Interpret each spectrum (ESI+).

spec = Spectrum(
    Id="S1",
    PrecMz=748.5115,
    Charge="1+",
    peaks={53.0716: 7, 104.1067: 15, 184.0724: 100, 231.2608: 12, 244.7472: 11, 426.0631: 12, 459.0229: 13, 475.2119: 14, 496.3345: 22, 563.5021: (62, "C36H67O4+")}
)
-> PS 33:1, C39H74NO10P, [M+H]+; phosphatidylserine by its class-specific fragments.

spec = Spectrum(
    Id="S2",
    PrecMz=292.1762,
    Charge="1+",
    peaks={95.0852: (100, "C7H11+"), 113.0960: (8, "C7H13O+"), 118.0860: 20, 155.1061: (34, "C9H15O2+"), 158.0255: 4, 175.1190: 15, 189.0729: 4, 215.1270: (86, "C11H19O4+")}
)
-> Ion formula C13H26NO6+; adduct and structure open. Likely class: Carboxylic acids and derivatives. Estimated probability 1.00.

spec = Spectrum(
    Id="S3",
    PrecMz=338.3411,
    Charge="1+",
    peaks={57.0700: (7, "C4H9+"), 69.0699: (8, "C5H9+"), 71.0854: (7, "C5H11+"), 81.0697: (9, "C6H9+"), 83.0852: (15, "C6H11+"), 95.0854: (10, "C7H11+"), 97.1009: (16, "C7H13+"), 100.0755: (5, "C5H10NO+"), 109.1008: (6, "C8H13+"), 111.1166: (10, "C8H15+"), 114.0908: (6, "C6H12NO+"), 121.1008: (5, "C9H13+"), 123.1164: (5, "C9H15+"), 128.1068: (6, "C7H14NO+"), 135.1163: (7, "C10H15+"), 142.1221: (5, "C8H16NO+"), 142.9478: 19, 149.1320: (7, "C11H17+"), 163.1470: (6, "C12H19+"), 303.3032: (19, "C22H39+"), 321.3142: (31, "C22H41O+"), 338.3405: (100, "precursor")}
)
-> FA 22:1 amide, C22H43NO, [M+H]+ (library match). Class: fatty acid amide.

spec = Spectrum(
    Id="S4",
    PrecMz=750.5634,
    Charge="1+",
    peaks={78.9322: 4, 184.0727: (100, "C5H15NO4P+"), 184.2052: (5, "C12H26N+"), 290.2716: 6, 341.0213: 5, 478.3232: 7}
)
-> Ion formula C40H81NO9P+; adduct and structure open. Likely class: Glycerophospholipids. Estimated probability 0.92.

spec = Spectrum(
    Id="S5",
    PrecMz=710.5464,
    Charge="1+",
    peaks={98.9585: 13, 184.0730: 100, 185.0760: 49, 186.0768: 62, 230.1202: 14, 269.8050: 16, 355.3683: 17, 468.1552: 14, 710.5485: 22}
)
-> No confident match or formula.

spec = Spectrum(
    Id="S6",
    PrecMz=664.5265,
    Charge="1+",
    peaks={53.0199: 2, 158.9627: 3, 184.0727: (100, "C5H15NO4P+"), 362.1613: 4, 428.3875: 3, 509.7398: 3, 664.5225: (8, "precursor")}
)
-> [M+H]+ of PC O-28:0, C36H74NO7P (rule-based lipid annotation). Sum composition; the individual chains are not resolved.

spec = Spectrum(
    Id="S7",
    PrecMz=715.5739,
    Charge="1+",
    peaks={53.0752: 5, 57.0851: 5, 145.8419: 8, 184.0730: (100, "C5H15NO4P+"), 194.9492: 7, 250.8843: 7}
)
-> Level 3: SM 35:2;O2 | C40H79N2O6P | [M+H]+.

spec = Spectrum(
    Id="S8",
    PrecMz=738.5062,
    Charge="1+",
    peaks={120.8734: 18, 313.2710: 30, 380.7778: 20, 439.3167: (21, "C22H48O6P+"), 597.4857: (100, "C39H65O4+"), 658.3970: 22}
)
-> PE 36:5, C41H72NO8P, [M+H]+; phosphatidylethanolamine by its class-specific fragments.

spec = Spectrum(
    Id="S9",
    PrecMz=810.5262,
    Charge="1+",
    peaks={263.9877: 28, 341.3028: (53, "C21H41O3+"), 409.9680: 31, 431.3287: 33, 573.1036: 42, 625.5145: 100, 686.6746: 32, 765.0780: 31}
)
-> Lipid: PS 38:5 (C44H76NO10P, [M+H]+).

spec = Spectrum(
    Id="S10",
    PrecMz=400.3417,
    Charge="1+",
    peaks={60.0809: (6, "C3H10N+"), 85.0282: (36, "C4H5O2+"), 235.1178: 5, 341.2660: (13, "C20H37O4+"), 355.2465: 4, 400.3405: (100, "precursor")}
)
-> [M+H]+ of CAR 16:0, C23H45NO4 (rule-based lipid annotation).

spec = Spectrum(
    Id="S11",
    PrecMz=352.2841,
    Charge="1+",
    peaks={57.0703: 4, 107.0491: (20, "C7H7O+"), 149.0593: (24, "C9H9O2+"), 167.0693: (10, "C9H11O3+"), 180.8095: 4, 223.1320: (100, "C13H19O3+"), 279.1942: (28, "C17H27O3+"), 326.2901: 4}
)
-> Ion C21H38NO3+, likely [M+NH4]+ of C21H34O3; structure open. Estimated probability 0.95.
Ranked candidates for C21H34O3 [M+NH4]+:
butyl 3-(3,5-ditert-butyl-4-hydroxyphenyl)propanoate, CCCCOC(=O)CCc1cc(C(C)(C)C)c(O)c(C(C)(C)C)c1 36%
CC(C)COC(=O)CCc1cc(C(C)(C)C)c(O)c(C(C)(C)C)c1 4%
something else 60%

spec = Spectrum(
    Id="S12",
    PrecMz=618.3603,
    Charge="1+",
    peaks={56.0609: 6, 155.0101: (7, "C3H8O5P+"), 181.1195: 8, 341.3041: (100, "C21H41O3+"), 384.3544: 9, 434.1736: 8, 565.3083: 11}
)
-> Ion formula C27H57NO12P+; adduct and structure open. Another ion of the same compound would help confirm this. Estimated probability 0.92.

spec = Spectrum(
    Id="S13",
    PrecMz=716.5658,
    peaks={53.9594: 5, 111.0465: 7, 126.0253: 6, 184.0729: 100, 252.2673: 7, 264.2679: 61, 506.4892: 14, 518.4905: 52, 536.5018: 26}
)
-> Unknown.

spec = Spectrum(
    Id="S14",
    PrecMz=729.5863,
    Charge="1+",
    peaks={86.0960: 3, 146.9813: 3, 184.0728: (100, "C5H15NO4P+"), 545.4583: 1, 546.4561: 2, 588.9462: 1, 670.4473: 3}
)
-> Lipid SM 36:2;O2 (C41H81N2O6P, [M+H]+); chains and positions are not fixed. Estimated probability 0.97.

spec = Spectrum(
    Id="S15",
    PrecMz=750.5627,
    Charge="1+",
    peaks={91.9852: 3, 184.0728: (100, "C5H15NO4P+"), 268.1650: 3, 483.2576: 4, 678.4745: 4, 750.5625: (7, "precursor")}
)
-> Ion formula C40H81NO9P+; adduct and structure open. Estimated probability 0.90.

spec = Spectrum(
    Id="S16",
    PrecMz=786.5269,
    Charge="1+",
    peaks={108.9279: 8, 115.9823: 7, 156.1992: 7, 174.1893: 9, 194.9313: (8, "C3O8P+"), 601.5181: (100, "C39H69O4+")}
)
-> [M+H]+ of PS 36:3, C42H76NO10P (rule-based lipid annotation).

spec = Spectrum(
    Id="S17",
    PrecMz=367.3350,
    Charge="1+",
    peaks={53.0146: 7, 57.0700: (7, "C4H9+"), 81.0695: (17, "C6H9+"), 95.0851: (8, "C7H11+"), 111.1161: (10, "C8H15+"), 124.1273: 8, 133.1009: (14, "C10H13+"), 145.1007: (17, "C11H13+"), 147.1175: 10, 159.1160: (18, "C12H15+"), 188.7750: 7, 198.8813: 7, 214.0671: 7, 278.2574: 8, 365.1869: 8, 367.3350: (100, "precursor")}
)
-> Ion formula C27H43+; adduct and structure open. Estimated probability 0.93.

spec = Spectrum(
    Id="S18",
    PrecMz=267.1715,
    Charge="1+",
    peaks={98.9839: (100, "H4O4P+"), 119.8997: 2, 155.0459: (10, "C4H12O4P+"), 211.1097: 5, 242.1961: 2}
)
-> Best structure, with high confidence: Tributyl phosphate, CCCCOP(=O)(OCCCC)OCCCC (C12H27O4P, [M+H]+). Likely class: Organic phosphoric acids and derivatives. Estimated probability 0.92.
Ranked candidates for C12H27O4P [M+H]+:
Tributyl phosphate, CCCCOP(=O)(OCCCC)OCCCC 92%
something else 8%

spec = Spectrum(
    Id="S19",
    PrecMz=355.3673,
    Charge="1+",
    peaks={57.0704: 3, 69.0699: 4, 71.0856: 4, 81.0697: (4, "C6H9+"), 83.0854: (6, "C6H11+"), 95.0856: 3, 97.1012: (7, "C7H13+"), 109.1012: 3, 111.1168: (6, "C8H15+"), 123.1173: 3, 128.1078: 2, 135.1171: (5, "C10H15+"), 149.1325: (4, "C11H17+"), 163.1489: 2, 170.1547: 3, 233.2253: 3, 240.2321: 3, 303.3038: 12, 321.3144: 28, 321.3487: 3, 326.1494: 3, 338.3403: (100, "C22H44NO+")}
)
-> Ion formula probably C22H47N2O+. Estimated probability 0.81.

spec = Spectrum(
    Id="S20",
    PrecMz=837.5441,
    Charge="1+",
    peaks={60.0097: 4, 76.0926: 4, 95.0854: (7, "C7H11+"), 187.8994: 5, 239.2351: (6, "C16H31O+"), 239.9495: 5, 254.7151: 5, 395.0135: 5, 424.3254: 6, 468.7780: 6, 577.4313: (7, "C31H61O9+"), 577.5180: (100, "C37H69O4+")}
)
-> Ion C43H82O13P+, likely [M+H]+ of C43H81O13P; structure open. Estimated probability 0.93.

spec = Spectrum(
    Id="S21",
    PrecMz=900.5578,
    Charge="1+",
    peaks={95.0851: (12, "C7H11+"), 115.1176: 10, 551.9548: 13, 595.5720: 12, 623.5025: (100, "C41H67O4+")}
)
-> Fragments are those of a phosphatidylinositol. Mass fits PI 38:6, C47H79O13P, as [M+NH4]+.

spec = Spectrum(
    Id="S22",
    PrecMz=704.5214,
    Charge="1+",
    peaks={86.0963: 1, 184.0727: (100, "C5H15NO4P+"), 704.5236: (6, "precursor")}
)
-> Ion C38H75NO8P+, likely [M+H]+ of C38H74NO8P; structure open. Likely class: Glycerophospholipids. Estimated probability 1.00.

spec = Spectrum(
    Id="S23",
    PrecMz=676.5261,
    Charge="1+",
    peaks={50.9677: 5, 54.9722: 5, 90.0382: 6, 184.0727: (100, "C5H15NO4P+"), 452.8797: 7, 552.1577: 7}
)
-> Lipid: PC O-29:1 (C37H74NO7P, [M+H]+).

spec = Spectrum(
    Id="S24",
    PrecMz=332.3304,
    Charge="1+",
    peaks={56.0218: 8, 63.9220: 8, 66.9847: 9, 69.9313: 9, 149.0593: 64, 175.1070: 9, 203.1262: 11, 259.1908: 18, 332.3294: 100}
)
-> No annotation.

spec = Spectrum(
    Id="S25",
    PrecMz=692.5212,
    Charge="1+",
    peaks={56.9091: 3, 105.9308: 3, 105.9379: 3, 124.9994: 3, 184.0728: (100, "C5H15NO4P+"), 310.1299: 3, 390.6888: 4, 475.8737: 3, 578.5882: 3, 692.5141: (8, "precursor")}
)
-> [M+H]+ of PC 29:0, C37H74NO8P (rule-based lipid annotation).

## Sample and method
Source: Homo sapiens
Mass spectrometer: Thermo Q Exactive Orbitrap
Run details: strain: CWR22res; genotype: empty vector control; material: prostate cancer cells; extract: butanol-methanol 1:1; chromatography: Reversed phase; Acquity CSH C18 (100 x 2.1mm, 1.7um); condition: CWR22res_EV
Title: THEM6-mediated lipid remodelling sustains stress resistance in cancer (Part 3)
